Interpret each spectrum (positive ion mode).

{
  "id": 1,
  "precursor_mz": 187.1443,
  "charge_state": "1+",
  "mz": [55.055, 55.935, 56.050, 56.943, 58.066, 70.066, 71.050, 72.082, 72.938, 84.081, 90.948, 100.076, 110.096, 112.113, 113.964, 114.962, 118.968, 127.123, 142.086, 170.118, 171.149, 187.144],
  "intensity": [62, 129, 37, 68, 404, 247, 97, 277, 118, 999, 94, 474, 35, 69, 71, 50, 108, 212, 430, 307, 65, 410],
  "label": ["C4H7+", "", "", "", "C3H8N+", "C4H8N+", "C4H7O+", "C4H10N+", "", "C5H10N+", "", "C5H10NO+", "", "C7H14N+", "", "", "", "C7H15N2+", "C7H12NO2+", "C9H16NO2+", "", "C9H19N2O2+ (precursor)"]
}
Ion formula C9H19N2O2+; adduct and structure open. Retention 87 s. Collision energy 60.

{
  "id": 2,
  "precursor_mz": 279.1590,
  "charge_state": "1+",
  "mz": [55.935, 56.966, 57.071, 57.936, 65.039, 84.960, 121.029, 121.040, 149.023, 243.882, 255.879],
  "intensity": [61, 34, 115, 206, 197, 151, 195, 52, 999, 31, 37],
  "label": ["", "", "C4H9+", "", "C5H5+", "", "C7H5O2+", "", "C8H5O3+", "", ""]
}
C16H23O4+; most likely C16H22O4 as [M+H]+. No structure assigned. Retention 39 s. Collision energy 60.
Chance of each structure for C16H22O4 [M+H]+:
- Dibutyl phthalate, CCCCOC(=O)c1ccccc1C(=O)OCCCC: 0.05
- Octyl hydrogen phthalate, CCCCCCCCOC(=O)c1ccccc1C(=O)O: 0.05
- something else: 0.90

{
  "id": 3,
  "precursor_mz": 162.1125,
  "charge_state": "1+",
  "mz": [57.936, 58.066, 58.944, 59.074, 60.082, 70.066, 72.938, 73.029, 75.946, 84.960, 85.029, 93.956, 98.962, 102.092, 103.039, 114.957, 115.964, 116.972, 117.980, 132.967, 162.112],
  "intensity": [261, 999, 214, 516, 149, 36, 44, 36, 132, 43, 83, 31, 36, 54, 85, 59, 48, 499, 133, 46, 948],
  "label": ["", "C3H8N+", "", "", "C3H10N+", "", "", "", "", "", "C4H5O2+", "", "", "C5H12NO+", "C4H7O3+", "", "", "", "", "", "C7H16NO3+ (precursor)"]
}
Ion formula C7H16NO3+; adduct and structure open. Retention 93 s. Collision energy 60.

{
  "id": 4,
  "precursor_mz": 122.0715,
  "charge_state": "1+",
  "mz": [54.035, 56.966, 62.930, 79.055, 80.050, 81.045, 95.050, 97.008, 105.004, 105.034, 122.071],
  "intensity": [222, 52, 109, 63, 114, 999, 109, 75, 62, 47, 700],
  "label": ["C3H4N+", "", "", "", "C5H6N+", "C4H5N2+", "", "", "", "", "C6H8N3+ (precursor)"]
}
Ion formula C6H8N3+; adduct and structure open. Retention 95 s. Collision energy 60.

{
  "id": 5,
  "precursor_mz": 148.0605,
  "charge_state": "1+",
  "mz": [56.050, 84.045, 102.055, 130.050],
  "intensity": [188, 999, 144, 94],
  "label": ["C3H6N+", "C4H6NO+", "C4H8NO2+", "C5H8NO3+"]
}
Putatively glutamic acid (C5H9NO4, [M+H]+): NC(CCC(=O)O)C(=O)O. Retention 89 s. Collision energy 60.

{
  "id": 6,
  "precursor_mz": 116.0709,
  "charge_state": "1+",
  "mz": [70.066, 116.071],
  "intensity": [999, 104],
  "label": ["C4H8N+", "C5H10NO2+ (precursor)"]
}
Ion formula C5H10NO2+; adduct and structure open. Retention 102 s. Collision energy 60.
Chance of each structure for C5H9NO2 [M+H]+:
- Proline, O=C(O)C1CCCN1: 0.32
- Allylglycine, C=CCC(N)C(=O)O: 0.03
- something else: 0.65

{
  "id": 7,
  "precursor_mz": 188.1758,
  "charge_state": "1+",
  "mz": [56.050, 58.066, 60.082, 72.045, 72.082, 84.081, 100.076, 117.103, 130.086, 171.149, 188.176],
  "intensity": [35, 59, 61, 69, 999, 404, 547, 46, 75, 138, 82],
  "label": ["", "C3H8N+", "", "C3H6NO+", "C4H10N+", "C5H10N+", "C5H10NO+", "C5H13N2O+", "", "C9H19N2O+", "C9H22N3O+ (precursor)"]
}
Level 3: C9H21N3O | [M+H]+ | N1-Acetylspermidine or isomer | CC(=O)NCCCNCCCCN. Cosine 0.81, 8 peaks. Retention 80 s. Collision energy 60.

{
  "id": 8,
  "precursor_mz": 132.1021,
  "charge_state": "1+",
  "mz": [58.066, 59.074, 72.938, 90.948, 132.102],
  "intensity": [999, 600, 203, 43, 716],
  "label": ["C3H8N+", "", "", "", "C6H14NO2+ (precursor)"]
}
Ion formula C6H14NO2+; adduct and structure open. Retention 99 s. Collision energy 60.
Chance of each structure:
- Alanine betaine, CC(C(=O)[O-])[N+](C)(C)C as [M+H]+: 0.38
- Beta-alanine betaine, C[N+](C)(C)CCC(=O)[O-] as [M+H]+: 0.05
- (3-hydroxy-2-oxopropyl)-trimethylazanium, C[N+](C)(C)CC(=O)CO as [M]+: 0.05
- (1-hydroxy-2-oxopropyl)-trimethylazanium, CC(=O)C(O)[N+](C)(C)C as [M]+: 0.04
- something else: 0.48

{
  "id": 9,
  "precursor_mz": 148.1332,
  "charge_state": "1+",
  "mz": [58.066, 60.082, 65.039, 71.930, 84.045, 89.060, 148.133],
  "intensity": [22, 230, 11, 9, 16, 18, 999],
  "label": ["C3H8N+", "C3H10N+", "C5H5+", "", "", "", "C7H18NO2+ (precursor)"]
}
Ion formula C7H18NO2+; adduct and structure open. Likely class: Organonitrogen compounds. Retention 104 s. Collision energy 60.
Chance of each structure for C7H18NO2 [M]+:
- 2-(2-hydroxyethoxy)ethyl-trimethylazanium, C[N+](C)(C)CCOCCO: 0.14
- CC(O)C(O)C[N+](C)(C)C (in silico): 0.08
- 2,4-dihydroxybutyl(trimethyl)azanium, C[N+](C)(C)CC(O)CCO: 0.05
- something else: 0.73

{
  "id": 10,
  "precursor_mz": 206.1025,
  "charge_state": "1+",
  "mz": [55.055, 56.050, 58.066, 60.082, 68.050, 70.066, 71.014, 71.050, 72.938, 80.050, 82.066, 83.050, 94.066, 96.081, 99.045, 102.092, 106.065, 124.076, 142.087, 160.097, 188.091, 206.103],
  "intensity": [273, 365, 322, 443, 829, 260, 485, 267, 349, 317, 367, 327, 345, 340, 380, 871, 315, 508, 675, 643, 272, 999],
  "label": ["C4H7+", "C3H6N+", "C3H8N+", "C3H10N+", "C4H6N+", "C4H8N+", "C3H3O2+", "C4H7O+", "", "C5H6N+", "C5H8N+", "C5H7O+", "C6H8N+", "C6H10N+", "C5H7O2+", "C5H12NO+", "C7H8N+", "C7H10NO+", "C7H12NO2+", "C7H14NO3+", "", "C8H16NO5+ (precursor)"]
}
C8H16NO5+; most likely C8H15NO5 as [M+H]+. No structure assigned. Retention 95 s. Collision energy 60.

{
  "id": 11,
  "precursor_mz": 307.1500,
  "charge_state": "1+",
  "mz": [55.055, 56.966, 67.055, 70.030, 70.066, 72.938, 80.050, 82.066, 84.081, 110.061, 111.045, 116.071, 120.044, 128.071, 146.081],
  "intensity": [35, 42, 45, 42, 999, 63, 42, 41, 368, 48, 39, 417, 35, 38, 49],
  "label": ["", "", "C5H7+", "C3H4NO+", "C4H8N+", "", "C5H6N+", "C5H8N+", "C5H10N+", "C6H8NO+", "", "C5H10NO2+", "", "", "C6H12NO3+"]
}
C12H23N2O7+; most likely C12H22N2O7 as [M+H]+. No structure assigned. Likely class: Carboxylic acids and derivatives. Retention 112 s. Collision energy 60.

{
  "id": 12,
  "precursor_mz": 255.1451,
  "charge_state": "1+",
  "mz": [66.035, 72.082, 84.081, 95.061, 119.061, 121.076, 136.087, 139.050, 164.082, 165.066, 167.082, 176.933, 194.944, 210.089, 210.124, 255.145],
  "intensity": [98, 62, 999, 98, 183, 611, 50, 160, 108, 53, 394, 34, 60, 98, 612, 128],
  "label": ["C4H4N+", "C4H10N+", "C5H10N+", "C5H7N2+", "C7H7N2+", "C7H9N2+", "C7H10N3+", "C6H7N2O2+", "C8H10N3O+", "C8H9N2O2+", "C8H11N2O2+", "", "", "C9H12N3O3+", "", "C11H19N4O3+ (precursor)"]
}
Ion formula C11H19N4O3+; adduct and structure open. Likely class: Carboxylic acids and derivatives. Retention 80 s. Collision energy 60.

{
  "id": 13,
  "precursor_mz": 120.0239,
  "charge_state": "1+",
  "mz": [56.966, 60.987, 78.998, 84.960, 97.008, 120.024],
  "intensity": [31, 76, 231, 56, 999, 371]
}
Unassigned. Retention 63 s. Collision energy 60.

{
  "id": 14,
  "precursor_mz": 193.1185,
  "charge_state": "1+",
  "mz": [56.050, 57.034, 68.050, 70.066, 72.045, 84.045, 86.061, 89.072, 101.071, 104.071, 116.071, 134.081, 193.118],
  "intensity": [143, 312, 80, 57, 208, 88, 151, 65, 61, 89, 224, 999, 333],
  "label": ["C3H6N+", "C3H5O+", "C4H6N+", "C4H8N+", "C3H6NO+", "C4H6NO+", "C4H8NO+", "C3H9N2O+", "C4H9N2O+", "C4H10NO2+", "C5H10NO2+", "C5H12NO3+", "C7H17N2O4+ (precursor)"]
}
C7H17N2O4+; most likely C7H16N2O4 as [M+H]+. No structure assigned. Retention 87 s. Collision energy 60.
Chance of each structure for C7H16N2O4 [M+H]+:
- NC(=O)CCNC(CO)(CO)CO: 0.49
- something else: 0.51

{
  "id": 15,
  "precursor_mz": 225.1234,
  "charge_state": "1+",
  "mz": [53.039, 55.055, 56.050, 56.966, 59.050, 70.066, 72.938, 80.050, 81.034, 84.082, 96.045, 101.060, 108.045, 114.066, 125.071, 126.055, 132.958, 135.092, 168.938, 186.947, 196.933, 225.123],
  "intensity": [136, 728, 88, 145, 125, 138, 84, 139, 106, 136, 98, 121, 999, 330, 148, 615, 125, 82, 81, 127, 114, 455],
  "label": ["C4H5+", "C4H7+", "C3H6N+", "", "C3H7O+", "C4H8N+", "", "C5H6N+", "C5H5O+", "C5H10N+", "C5H6NO+", "C5H9O2+", "C6H6NO+", "", "C6H9N2O+", "C6H8NO2+", "", "C8H11N2+", "", "", "", "C11H17N2O3+ (precursor)"]
}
Ion formula C11H17N2O3+; adduct and structure open. Retention 95 s. Collision energy 60.

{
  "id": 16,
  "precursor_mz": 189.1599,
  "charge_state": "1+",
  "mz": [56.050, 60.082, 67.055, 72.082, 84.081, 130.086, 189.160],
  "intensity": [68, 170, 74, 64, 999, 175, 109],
  "label": ["C3H6N+", "C3H10N+ protonated trimethylamine", "C5H7+", "", "C5H10N+", "C6H12NO2+", "C9H21N2O2+ (precursor)"]
}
Nepsilon,nepsilon,nepsilon-trimethyllysine, C9H20N2O2, [M+H]+, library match (level 2). SMILES C[N+](C)(C)CCCCC(N)C(=O)[O-]. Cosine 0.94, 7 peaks. Retention 78 s. Collision energy 60.

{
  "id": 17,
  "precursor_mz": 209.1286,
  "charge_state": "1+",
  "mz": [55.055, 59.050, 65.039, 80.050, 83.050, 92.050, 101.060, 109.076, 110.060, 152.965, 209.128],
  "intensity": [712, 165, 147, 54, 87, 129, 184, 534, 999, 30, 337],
  "label": ["C4H7+", "C3H7O+", "C5H5+", "C5H6N+", "C5H7O+", "C6H6N+", "C5H9O2+", "C6H9N2+", "C6H8NO+", "", "C11H17N2O2+ (precursor)"]
}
Ion formula C11H17N2O2+; adduct and structure open. Retention 78 s. Collision energy 60.

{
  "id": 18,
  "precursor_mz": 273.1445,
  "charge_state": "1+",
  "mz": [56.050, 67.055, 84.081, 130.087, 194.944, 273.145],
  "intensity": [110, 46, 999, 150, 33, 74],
  "label": ["C3H6N+", "C5H7+", "C5H10N+", "C6H12NO2+", "", "C12H21N2O5+ (precursor)"]
}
Ion formula C12H21N2O5+; adduct and structure open. Retention 85 s. Collision energy 60.

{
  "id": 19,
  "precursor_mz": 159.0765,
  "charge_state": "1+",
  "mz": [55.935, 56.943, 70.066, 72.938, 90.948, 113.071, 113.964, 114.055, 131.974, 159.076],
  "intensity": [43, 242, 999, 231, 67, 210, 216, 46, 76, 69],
  "label": ["", "", "C4H8N+", "", "", "C5H9N2O+", "", "C5H8NO2+", "", "C6H11N2O3+ (precursor)"]
}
Ion formula C6H11N2O3+; adduct and structure open. Retention 91 s. Collision energy 60.

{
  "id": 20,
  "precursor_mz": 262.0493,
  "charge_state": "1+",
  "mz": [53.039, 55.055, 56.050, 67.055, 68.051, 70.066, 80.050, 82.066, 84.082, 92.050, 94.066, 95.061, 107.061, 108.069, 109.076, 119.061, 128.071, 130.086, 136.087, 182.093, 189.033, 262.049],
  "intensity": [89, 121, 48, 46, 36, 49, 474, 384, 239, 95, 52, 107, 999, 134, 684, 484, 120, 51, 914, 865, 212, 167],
  "label": ["C4H5+", "C4H7+", "C3H6N+", "C5H7+", "", "C4H8N+", "C5H6N+", "C5H8N+", "C5H10N+", "C6H6N+", "C6H8N+", "C5H7N2+", "C6H7N2+", "C6H8N2+•", "C6H9N2+", "C7H7N2+", "C6H10NO2+", "C6H12NO2+", "C7H10N3+", "C8H12N3O2+", "C6H9N2O3S+", "C8H12N3O5S+ (precursor)"]
}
C8H12N3O5S+; most likely C8H11N3O5S as [M+H]+. No structure assigned. Retention 87 s. Collision energy 60.

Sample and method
Organism or sample type: Rattus norvegicus
Acquired on: Thermo Q Exactive Orbitrap
Dose: 0.07875 g/kg body weight
Health: CCl4-induced liver fibrosis
Material: feces
Time: 2 weeks
Treatment: Rhododendron molle extract
Title: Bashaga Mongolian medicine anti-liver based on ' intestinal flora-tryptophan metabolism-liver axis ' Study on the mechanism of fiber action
